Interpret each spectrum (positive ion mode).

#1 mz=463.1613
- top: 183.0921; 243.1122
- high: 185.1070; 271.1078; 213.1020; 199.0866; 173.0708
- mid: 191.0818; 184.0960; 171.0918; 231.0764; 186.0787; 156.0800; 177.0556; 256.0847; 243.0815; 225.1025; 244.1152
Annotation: Likely formula C24H22N4O6 ([M+H]+, ion C24H23N4O6+). RT 324 s.
Peak formulas, by exact mass: m/z 271.1078 C15H15N2O3+ | m/z 256.0847 C14H12N2O3+• | m/z 243.1122 C14H15N2O2+ | m/z 243.0815 C18H11O+ | m/z 231.0764 C12H11N2O3+ | m/z 225.1025 C14H13N2O+ | m/z 213.1020 C13H13N2O+ | m/z 199.0866 C12H11N2O+ | m/z 191.0818 C10H11N2O2+ | m/z 186.0787 C11H10N2O+• | m/z 185.1070 C12H13N2+ | m/z 183.0921 C12H11N2+ | m/z 177.0556 C10H9O3+ | m/z 173.0708 C10H9N2O+ | m/z 171.0918 C11H11N2+ | m/z 156.0800 C11H10N+

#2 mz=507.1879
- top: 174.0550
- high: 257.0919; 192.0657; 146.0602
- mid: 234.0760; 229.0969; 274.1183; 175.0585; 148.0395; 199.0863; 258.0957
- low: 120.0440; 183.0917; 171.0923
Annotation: Composition C26H27N4O7+; not identified further. This ion alone may not settle the call. RT 323 s.
Peak formulas, by exact mass: m/z 274.1183 C14H16N3O3+ | m/z 257.0919 C14H13N2O3+ | m/z 234.0760 C12H12NO4+ | m/z 229.0969 C13H13N2O2+ | m/z 199.0863 C12H11N2O+ | m/z 192.0657 C10H10NO3+ | m/z 183.0917 C12H11N2+ | m/z 174.0550 C10H8NO2+ | m/z 171.0923 C11H11N2+ | m/z 148.0395 C8H6NO2+ | m/z 146.0602 C9H8NO+ | m/z 120.0440 C7H6NO+

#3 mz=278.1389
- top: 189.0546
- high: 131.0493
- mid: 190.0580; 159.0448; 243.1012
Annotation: Likely formula C15H16O4 ([M+NH4]+, ion C15H20NO4+). Likely class: Coumarins and derivatives. RT 324 s.
Peak formulas, by exact mass: m/z 243.1012 C15H15O3+ (loss of H2O + NH3) | m/z 189.0546 C11H9O3+ (loss of C4H11NO) | m/z 159.0448 C10H7O2+ | m/z 131.0493 C9H7O+
Possible structures for C15H16O4 [M+NH4]+ (probability): Isomeranzin, COc1ccc2ccc(=O)oc2c1CC(=O)C(C)C 0.14 | Meranzin, COc1ccc2ccc(=O)oc2c1CC1OC1(C)C 0.07 | something else 0.79

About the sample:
Source given for the study: food metagenome
Acquired on: maXis
Extract: ethanol
Material: mold of outer skin of polluted orange
Method: dilution 1x
Dataset: GFOP - Food - Plate16 fruit/veg
MassIVE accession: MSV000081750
